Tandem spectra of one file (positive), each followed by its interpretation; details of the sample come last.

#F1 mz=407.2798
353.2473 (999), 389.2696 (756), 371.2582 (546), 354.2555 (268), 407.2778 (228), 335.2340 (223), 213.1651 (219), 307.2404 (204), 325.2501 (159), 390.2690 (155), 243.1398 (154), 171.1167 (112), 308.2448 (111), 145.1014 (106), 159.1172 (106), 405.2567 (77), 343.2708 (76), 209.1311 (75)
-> C24H38O5, [M+H]+: 3-alpha-7-beta-12-keto or an isomer (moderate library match). CC(CCC(=O)O)C1CCC2C3C(O)CC4CC(O)CCC4(C)C3CC(=O)C12C. Class: Steroids and steroid derivatives. Retention time: 314 s.
Peak formulas, by exact mass: 407.2778: precursor | 389.2696: C24H37O4+ | 371.2582: C24H35O3+ | 353.2473: C24H33O2+ | 213.1651: C16H21+ | 171.1167: C13H15+ | 159.1172: C12H15+ | 145.1014: C11H13+

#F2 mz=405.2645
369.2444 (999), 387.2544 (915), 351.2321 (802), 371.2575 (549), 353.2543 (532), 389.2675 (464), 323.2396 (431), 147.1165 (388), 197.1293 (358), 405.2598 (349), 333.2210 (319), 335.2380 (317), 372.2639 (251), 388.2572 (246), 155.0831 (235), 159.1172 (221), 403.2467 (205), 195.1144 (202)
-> Composition C24H37O5+; not identified further. Class: Steroids and steroid derivatives. Estimated probability 1.00. Retention time: 290 s.
Peak formulas, by exact mass: 387.2544: C24H35O4+ | 369.2444: C24H33O3+ | 351.2321: C24H31O2+ | 333.2210: C24H29O+ | 323.2396: C23H31O+ | 159.1172: C12H15+ | 147.1165: C11H15+

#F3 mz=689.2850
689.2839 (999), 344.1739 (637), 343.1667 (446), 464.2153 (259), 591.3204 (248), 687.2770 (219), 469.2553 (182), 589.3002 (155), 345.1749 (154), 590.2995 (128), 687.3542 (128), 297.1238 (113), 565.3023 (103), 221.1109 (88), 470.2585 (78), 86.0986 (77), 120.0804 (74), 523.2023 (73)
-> Not annotated. Retention time: 204 s.

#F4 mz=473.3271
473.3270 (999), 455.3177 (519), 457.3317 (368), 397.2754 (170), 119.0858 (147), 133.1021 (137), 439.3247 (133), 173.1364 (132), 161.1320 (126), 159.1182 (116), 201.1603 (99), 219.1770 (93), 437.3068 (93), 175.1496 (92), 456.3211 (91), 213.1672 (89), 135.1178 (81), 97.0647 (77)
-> Composition C29H45O5+; not identified further. Estimated probability 1.00. Retention time: 323 s.
Peak formulas, by exact mass: 473.3270: precursor | 455.3177: C29H43O4+ | 437.3068: C29H41O3+ | 397.2754: C26H37O3+ | 175.1496: C13H19+ | 161.1320: C12H17+ | 159.1182: C12H15+ | 135.1178: C10H15+ | 133.1021: C10H13+ | 119.0858: C9H11+ | 97.0647: C6H9O+

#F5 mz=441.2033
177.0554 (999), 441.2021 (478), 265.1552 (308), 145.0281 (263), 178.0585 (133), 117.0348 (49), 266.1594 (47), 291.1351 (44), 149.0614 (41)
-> [M+H]+, C24H28N2O6, COc1cc(C=CC(=O)NCCCCNC(=O)C=Cc2ccc(O)c(OC)c2)ccc1O, Diferuloyl putrescine [level 2]. Compound class: Phenols. Retention time: 235 s.
Peak formulas, by exact mass: 441.2021: precursor | 291.1351: C15H19N2O4+ from *C(=O)NCCCCNC(=O)C=Cc1ccc(O)c(OC)c1 | 265.1552: C14H21N2O3+ from *NCCCCNC(=O)C=Cc1ccc(O)c(OC)c1 | 177.0554: C10H9O3+ feruloyl acylium | 145.0281: C9H5O2+ | 117.0348: C8H5O+

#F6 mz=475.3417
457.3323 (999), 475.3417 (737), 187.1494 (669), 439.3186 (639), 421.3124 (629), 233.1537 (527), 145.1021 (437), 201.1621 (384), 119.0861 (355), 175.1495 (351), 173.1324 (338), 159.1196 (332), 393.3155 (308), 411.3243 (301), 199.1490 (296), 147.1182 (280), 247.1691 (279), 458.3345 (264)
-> Likely formula C29H46O5 ([M+H]+, ion C29H47O5+). Estimated probability 0.96. Retention time: 337 s.
Peak formulas, by exact mass: 475.3417: precursor | 457.3323: C29H45O4+ | 421.3124: C29H41O2+ | 393.3155: C28H41O+ | 247.1691: C16H23O2+ | 233.1537: C15H21O2+ | 199.1490: C15H19+ | 187.1494: C14H19+ | 175.1495: C13H19+ | 173.1324: C13H17+ | 147.1182: C11H15+ | 145.1021: C11H13+ | 119.0861: C9H11+

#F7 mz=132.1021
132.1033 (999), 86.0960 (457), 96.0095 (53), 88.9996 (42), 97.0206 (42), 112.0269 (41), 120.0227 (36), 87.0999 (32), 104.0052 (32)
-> Likely formula C6H13NO2 ([M+H]+, ion C6H14NO2+). Class: Carboxylic acids and derivatives. Estimated probability 0.98. Retention time: 171 s.
Peak formulas, by exact mass: 132.1033: precursor | 86.0960: C5H12N+
Possible structures for C6H13NO2 [M+H]+ (probability): Leucine, CC(C)CC(N)C(=O)O, p=0.35 | Isoleucine, CCC(C)C(N)C(=O)O, p=0.04 | none of these, p=0.61

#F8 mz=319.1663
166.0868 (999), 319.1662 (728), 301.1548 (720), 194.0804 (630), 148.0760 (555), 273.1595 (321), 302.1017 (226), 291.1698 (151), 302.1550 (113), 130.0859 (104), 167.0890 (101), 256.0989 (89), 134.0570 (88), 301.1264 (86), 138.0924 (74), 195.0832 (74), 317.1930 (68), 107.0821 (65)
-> Likely formula C17H22N2O4 ([M+H]+, ion C17H23N2O4+). Estimated probability 0.90. Retention time: 215 s.
Peak formulas, by exact mass: 319.1662: precursor | 301.1548: C17H21N2O3+ | 291.1698: C16H23N2O3+ | 273.1595: C16H21N2O2+ | 256.0989: C15H14NO3+ | 166.0868: C9H12NO2+ | 148.0760: C9H10NO+ | 138.0924: C8H12NO+ | 130.0859: C6H12NO2+ | 107.0821: C3H11N2O2+

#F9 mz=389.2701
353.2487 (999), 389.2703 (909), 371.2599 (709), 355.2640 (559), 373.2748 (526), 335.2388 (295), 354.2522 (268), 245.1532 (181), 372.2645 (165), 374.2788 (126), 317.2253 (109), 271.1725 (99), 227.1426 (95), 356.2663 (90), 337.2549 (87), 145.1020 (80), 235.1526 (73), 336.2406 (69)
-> Composition C24H37O4+; not identified further. Class: Steroids and steroid derivatives. Possibly formed in the source. Estimated probability 1.00. Retention time: 310 s.
Peak formulas, by exact mass: 389.2703: precursor | 371.2599: C24H35O3+ | 353.2487: C24H33O2+ | 335.2388: C24H31O+ | 245.1532: C16H21O2+ | 227.1426: C16H19O+ | 145.1020: C11H13+

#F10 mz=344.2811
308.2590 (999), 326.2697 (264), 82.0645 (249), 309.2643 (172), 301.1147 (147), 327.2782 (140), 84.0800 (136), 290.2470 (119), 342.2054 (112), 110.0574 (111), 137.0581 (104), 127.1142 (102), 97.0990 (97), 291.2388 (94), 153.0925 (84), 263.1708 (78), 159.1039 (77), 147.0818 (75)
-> Composition C19H38NO4+; not identified further. Estimated probability 0.92. Retention time: 246 s.
Peak formulas, by exact mass: 326.2697: C19H36NO3+ | 308.2590: C19H34NO2+ | 153.0925: C9H13O2+ | 147.0818: C10H11O+ | 84.0800: C5H10N+ | 82.0645: C5H8N+

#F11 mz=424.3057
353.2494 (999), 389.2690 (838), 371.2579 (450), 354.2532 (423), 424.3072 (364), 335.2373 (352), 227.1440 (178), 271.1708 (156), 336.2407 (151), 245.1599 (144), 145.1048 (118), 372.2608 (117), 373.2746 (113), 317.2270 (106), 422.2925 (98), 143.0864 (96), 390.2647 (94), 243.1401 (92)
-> Likely formula C24H38O5 ([M+NH4]+, ion C24H42NO5+). Class: Steroids and steroid derivatives. Estimated probability 0.94. Retention time: 308 s.
Peak formulas, by exact mass: 424.3072: precursor | 390.2647: C23H36NO4+ | 389.2690: C24H37O4+ | 371.2579: C24H35O3+ | 353.2494: C24H33O2+ | 335.2373: C24H31O+ | 227.1440: C16H19O+ | 143.0864: C11H11+
Possible structures for C24H38O5 [M+NH4]+ (probability): 7-Ketodeoxycholic acid, CC(CCC(=O)O)C1CCC2C3C(=O)CC4CC(O)CCC4(C)C3CC(O)C12C, p=0.30 | 3alpha,12beta-Dihydroxy-11-oxo-5beta-cholan-24-oic Acid, CC(CCC(=O)O)C1CCC2C3CCC4CC(O)CCC4(C)C3C(=O)C(O)C12C, p=0.04 | none of these, p=0.66

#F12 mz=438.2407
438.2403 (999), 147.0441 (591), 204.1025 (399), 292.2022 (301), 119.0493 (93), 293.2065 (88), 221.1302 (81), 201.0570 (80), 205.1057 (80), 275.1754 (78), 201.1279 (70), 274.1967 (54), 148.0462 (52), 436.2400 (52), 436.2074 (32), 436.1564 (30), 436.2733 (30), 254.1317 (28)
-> Level 3: C25H31N3O4 | [M+H]+ | Dicoumaroyl Spermidine or isomer | O=C(C=Cc1ccc(O)cc1)NCCCCNCCCNC(=O)C=Cc1ccc(O)cc1. (Benzenoids > Benzene and substituted derivatives). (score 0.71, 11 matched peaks). Retention time: 173 s.
Peak formulas, by exact mass: 438.2403: precursor | 292.2022: C16H26N3O2+ | 275.1754: C16H23N2O2+ | 221.1302: C12H17N2O2+ | 204.1025: C12H14NO2+ | 147.0441: C9H7O2+ | 119.0493: C8H7O+

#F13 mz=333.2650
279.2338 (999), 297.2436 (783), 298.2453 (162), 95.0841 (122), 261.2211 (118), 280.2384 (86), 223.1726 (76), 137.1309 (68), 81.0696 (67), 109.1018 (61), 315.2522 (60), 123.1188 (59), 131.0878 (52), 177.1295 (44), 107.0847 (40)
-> Likely formula C18H36O5 ([M+H]+, ion C18H37O5+). Class: Fatty Acyls. Estimated probability 0.97. Retention time: 287 s.
Peak formulas, by exact mass: 315.2522: C18H35O4+ | 297.2436: C18H33O3+ | 279.2338: C18H31O2+ | 261.2211: C18H29O+ | 109.1018: C8H13+ | 81.0696: C6H9+

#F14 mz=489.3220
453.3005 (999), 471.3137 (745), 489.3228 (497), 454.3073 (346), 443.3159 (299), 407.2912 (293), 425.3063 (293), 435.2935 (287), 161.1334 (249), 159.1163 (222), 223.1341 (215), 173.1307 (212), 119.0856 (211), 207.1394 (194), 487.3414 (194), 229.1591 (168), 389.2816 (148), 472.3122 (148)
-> Composition C29H45O6+; not identified further. Estimated probability 1.00. Retention time: 274 s.
Peak formulas, by exact mass: 489.3228: precursor | 471.3137: C29H43O5+ | 454.3073: C29H42O4+• | 453.3005: C29H41O4+ | 443.3159: C28H43O4+ | 435.2935: C29H39O3+ | 425.3063: C28H41O3+ | 229.1591: C16H21O+ | 223.1341: C13H19O3+ | 207.1394: C13H19O2+ | 161.1334: C12H17+ | 119.0856: C9H11+
Possible structures for C29H44O6 [M+H]+ (probability): CC1(C)CCC2(C(=O)O)CCC3=C(CCC4C3(C)CCC3C4(C)CC(O)C(O)C3(C)C(=O)O)C2C1, p=0.12 | none of these, p=0.88

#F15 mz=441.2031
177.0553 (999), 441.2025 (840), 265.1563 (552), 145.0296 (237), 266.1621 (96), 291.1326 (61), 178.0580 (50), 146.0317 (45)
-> [M+H]+ of C24H28N2O6. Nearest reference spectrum Diferuloyl putrescine, COc1cc(C=CC(=O)NCCCCNC(=O)C=Cc2ccc(O)c(OC)c2)ccc1O; the fit is partial, so an isomer is as likely. Belongs to Benzenoids / Phenols. Retention time: 237 s.
Peak formulas, by exact mass: 441.2025: precursor | 265.1563: C14H21N2O3+ | 177.0553: C10H9O3+ | 145.0296: C9H5O2+

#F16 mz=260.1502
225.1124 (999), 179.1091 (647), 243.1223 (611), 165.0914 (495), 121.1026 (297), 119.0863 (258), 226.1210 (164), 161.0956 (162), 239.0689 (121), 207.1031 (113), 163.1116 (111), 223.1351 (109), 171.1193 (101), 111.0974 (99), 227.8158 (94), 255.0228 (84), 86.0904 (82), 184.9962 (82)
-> Composition C12H22NO5+; not identified further. Estimated probability 0.95. Retention time: 161 s.
Peak formulas, by exact mass: 243.1223: C12H19O5+ | 226.1210: C12H18O4+• | 225.1124: C12H17O4+ | 207.1031: C12H15O3+ | 165.0914: C10H13O2+ | 163.1116: C11H15O+ | 121.1026: C9H13+ | 119.0863: C9H11+

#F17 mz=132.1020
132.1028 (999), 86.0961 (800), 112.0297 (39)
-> Likely formula C6H13NO2 ([M+H]+, ion C6H14NO2+). Class: Carboxylic acids and derivatives. Estimated probability 0.94. Retention time: 316 s.
Peak formulas, by exact mass: 132.1028: precursor | 86.0961: C5H12N+
Possible structures for C6H13NO2 [M+H]+ (probability): Isoleucine, CCC(C)C(N)C(=O)O, p=0.30 | Leucine, CC(C)CC(N)C(=O)O, p=0.05 | none of these, p=0.65

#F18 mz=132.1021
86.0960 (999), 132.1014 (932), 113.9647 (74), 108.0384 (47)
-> Likely formula C6H13NO2 ([M+H]+, ion C6H14NO2+). Class: Carboxylic acids and derivatives. Estimated probability 0.98. Retention time: 318 s.
Peak formulas, by exact mass: 132.1014: precursor | 86.0960: C5H12N+
Possible structures for C6H13NO2 [M+H]+ (probability): Isoleucine, CCC(C)C(N)C(=O)O, p=0.30 | Leucine, CC(C)CC(N)C(=O)O, p=0.05 | none of these, p=0.65

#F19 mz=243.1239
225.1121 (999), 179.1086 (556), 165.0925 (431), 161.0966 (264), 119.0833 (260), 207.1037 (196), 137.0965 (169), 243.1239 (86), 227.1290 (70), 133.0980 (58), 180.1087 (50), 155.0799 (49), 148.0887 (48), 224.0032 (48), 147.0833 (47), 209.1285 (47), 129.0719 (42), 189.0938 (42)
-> Likely formula C12H18O5 ([M+H]+, ion C12H19O5+). Estimated probability 0.95. Retention time: 162 s.
Peak formulas, by exact mass: 243.1239: precursor | 225.1121: C12H17O4+ | 207.1037: C12H15O3+ | 165.0925: C10H13O2+ | 161.0966: C11H13O+ | 137.0965: C9H13O+
Possible structures for C12H18O5 [M+H]+ (probability): O=C(O)CCC12CCCCC1(O)OC(=O)CC2, p=0.10 | O=C(O)CCC1(CCC(=O)O)CCCCC1=O, p=0.09 | O=C(O)CCCCC1C(=O)CCC1CC(=O)O (in silico), p=0.07 | CC1CCC(CC(=O)O)C(CCC(=O)O)C1=O, p=0.05 | 3-[3-(2-carboxyethyl)-2-oxocyclohexyl]propanoic acid, O=C(O)CCC1CCCC(CCC(=O)O)C1=O, p=0.04 | none of these, p=0.65

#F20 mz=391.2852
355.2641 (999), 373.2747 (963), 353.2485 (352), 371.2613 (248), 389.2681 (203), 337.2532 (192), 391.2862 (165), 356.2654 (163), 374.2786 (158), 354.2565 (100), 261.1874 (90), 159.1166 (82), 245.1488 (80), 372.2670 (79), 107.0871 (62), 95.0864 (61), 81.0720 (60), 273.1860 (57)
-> Composition C24H39O4+; not identified further. Class: Steroids and steroid derivatives. Estimated probability 1.00. Retention time: 291 s.
Peak formulas, by exact mass: 391.2862: precursor | 373.2747: C24H37O3+ | 355.2641: C24H35O2+ | 354.2565: C24H34O2+• | 337.2532: C24H33O+ | 273.1860: C18H25O2+ | 261.1874: C17H25O2+ | 159.1166: C12H15+ | 95.0864: C7H11+

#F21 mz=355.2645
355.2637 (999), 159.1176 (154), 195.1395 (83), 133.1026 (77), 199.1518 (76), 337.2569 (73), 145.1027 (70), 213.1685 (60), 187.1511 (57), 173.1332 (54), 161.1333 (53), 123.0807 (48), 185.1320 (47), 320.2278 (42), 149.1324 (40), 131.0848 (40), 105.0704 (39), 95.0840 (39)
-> Composition C24H35O2+; not identified further. Class: Steroids and steroid derivatives. Estimated probability 0.99. Retention time: 303 s.
Peak formulas, by exact mass: 355.2637: precursor | 195.1395: C12H19O2+ | 185.1320: C14H17+ | 173.1332: C13H17+ | 161.1333: C12H17+ | 159.1176: C12H15+ | 149.1324: C11H17+ | 145.1027: C11H13+ | 133.1026: C10H13+ | 123.0807: C8H11O+ | 105.0704: C8H9+

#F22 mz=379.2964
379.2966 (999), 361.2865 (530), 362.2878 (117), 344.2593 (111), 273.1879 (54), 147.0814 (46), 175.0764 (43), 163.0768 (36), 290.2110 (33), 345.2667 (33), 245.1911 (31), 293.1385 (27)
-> Ion formula probably C22H39N2O3+. Estimated probability 0.81. Retention time: 305 s.
Peak formulas, by exact mass: 379.2966: precursor | 361.2865: C22H37N2O2+ | 344.2593: C22H34NO2+ | 290.2110: C18H28NO2+ | 245.1911: C17H25O+ | 175.0764: C11H11O2+ | 163.0768: C10H11O2+ | 147.0814: C10H11O+

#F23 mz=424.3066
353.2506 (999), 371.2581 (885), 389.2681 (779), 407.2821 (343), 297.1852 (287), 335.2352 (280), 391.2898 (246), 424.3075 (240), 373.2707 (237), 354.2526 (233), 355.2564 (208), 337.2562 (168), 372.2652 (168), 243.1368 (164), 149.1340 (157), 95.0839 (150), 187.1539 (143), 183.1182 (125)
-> Composition C24H42NO5+; not identified further. Class: Steroids and steroid derivatives. Estimated probability 0.99. Retention time: 313 s.
Peak formulas, by exact mass: 424.3075: precursor | 407.2821: C24H39O5+ | 389.2681: C24H37O4+ | 372.2652: C24H36O3+• | 371.2581: C24H35O3+ | 353.2506: C24H33O2+ | 183.1182: C14H15+ | 149.1340: C11H17+
Possible structures for C24H38O5 [M+NH4]+ (probability): 7-Ketodeoxycholic acid, CC(CCC(=O)O)C1CCC2C3C(=O)CC4CC(O)CCC4(C)C3CC(O)C12C, p=0.26 | 3beta,7alpha,12alpha-Trihydroxychol-5-en-24-oic Acid, CC(CCC(=O)O)C1CCC2C3C(O)C=C4CC(O)CCC4(C)C3CC(O)C12C, p=0.05 | 3-Dehydrocholic acid, CC(CCC(=O)O)C1CCC2C3C(O)CC4CC(=O)CCC4(C)C3CC(O)C12C, p=0.04 | none of these, p=0.65

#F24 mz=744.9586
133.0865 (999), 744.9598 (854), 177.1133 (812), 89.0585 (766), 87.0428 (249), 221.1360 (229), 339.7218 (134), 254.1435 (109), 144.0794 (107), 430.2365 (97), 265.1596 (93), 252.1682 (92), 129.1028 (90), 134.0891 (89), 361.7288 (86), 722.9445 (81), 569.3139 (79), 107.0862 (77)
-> Not annotated. Retention time: 262 s.

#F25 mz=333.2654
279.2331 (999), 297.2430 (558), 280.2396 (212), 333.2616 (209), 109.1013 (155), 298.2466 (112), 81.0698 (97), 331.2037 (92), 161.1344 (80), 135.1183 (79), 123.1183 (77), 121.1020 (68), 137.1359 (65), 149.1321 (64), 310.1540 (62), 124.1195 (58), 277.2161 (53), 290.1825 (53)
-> Likely formula C18H36O5 ([M+H]+, ion C18H37O5+). Class: Fatty Acyls. Estimated probability 0.95. Retention time: 290 s.
Peak formulas, by exact mass: 333.2616: precursor | 297.2430: C18H33O3+ | 279.2331: C18H31O2+ | 149.1321: C11H17+ | 135.1183: C10H15+ | 123.1183: C9H15+ | 121.1020: C9H13+ | 109.1013: C8H13+ | 81.0698: C6H9+

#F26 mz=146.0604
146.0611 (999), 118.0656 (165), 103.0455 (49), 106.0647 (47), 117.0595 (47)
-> Composition C9H8NO+; not identified further. Estimated probability 1.00. Retention time: 180 s.
Peak formulas, by exact mass: 146.0611: precursor | 118.0656: C8H8N+

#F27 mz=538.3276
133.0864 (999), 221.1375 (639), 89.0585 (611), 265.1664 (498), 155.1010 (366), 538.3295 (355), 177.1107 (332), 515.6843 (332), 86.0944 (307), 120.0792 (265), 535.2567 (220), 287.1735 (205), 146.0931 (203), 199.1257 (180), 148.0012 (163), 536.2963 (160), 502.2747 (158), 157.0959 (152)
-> Unknown. Retention time: 237 s.

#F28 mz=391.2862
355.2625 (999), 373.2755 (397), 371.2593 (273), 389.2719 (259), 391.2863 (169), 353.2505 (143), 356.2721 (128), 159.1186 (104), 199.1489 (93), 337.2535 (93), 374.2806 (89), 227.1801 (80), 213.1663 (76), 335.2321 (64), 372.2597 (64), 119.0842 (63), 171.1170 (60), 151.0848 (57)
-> Composition C24H39O4+; not identified further. Class: Steroids and steroid derivatives. Estimated probability 1.00. Retention time: 289 s.
Peak formulas, by exact mass: 391.2863: precursor | 373.2755: C24H37O3+ | 356.2721: C24H36O2+• | 355.2625: C24H35O2+ | 337.2535: C24H33O+ | 227.1801: C17H23+ | 199.1489: C15H19+ | 171.1170: C13H15+

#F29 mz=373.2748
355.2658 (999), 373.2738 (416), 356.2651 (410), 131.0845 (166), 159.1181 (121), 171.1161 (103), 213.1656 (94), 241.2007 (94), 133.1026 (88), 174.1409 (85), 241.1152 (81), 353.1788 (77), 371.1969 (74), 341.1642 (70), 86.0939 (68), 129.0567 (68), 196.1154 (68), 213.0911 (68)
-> Composition C24H37O3+; not identified further. Class: Steroids and steroid derivatives. Estimated probability 1.00. Retention time: 265 s.
Peak formulas, by exact mass: 373.2738: precursor | 355.2658: C24H35O2+ | 213.1656: C16H21+ | 159.1181: C12H15+ | 133.1026: C10H13+
Possible structures (probability): cholic acid, CC(CCC(=O)O)C1CCC2C3C(O)CC4CC(O)CCC4(C)C3CC(O)C12C as [M+H-2H2O]+, p=0.07 | 3beta,7beta-Dihydroxychol-5-en-24-oic Acid, CC(CCC(=O)O)C1CCC2C3C(O)C=C4CC(O)CCC4(C)C3CCC12C as [M+H-H2O]+, p=0.03 | none of these, p=0.90

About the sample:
Source: Mus musculus
MS platform: maXis
Sample metadata: antibiotics: none; strain: C57Bl/6; method: reverse phase C18, ESI positive, maXis Impact HD; extract: ethanol-water (9:1); material: feces; time: 6 months; treatment: normal chow diet; health: NASH, CD8KO; genotype: Cd8a knockout
Data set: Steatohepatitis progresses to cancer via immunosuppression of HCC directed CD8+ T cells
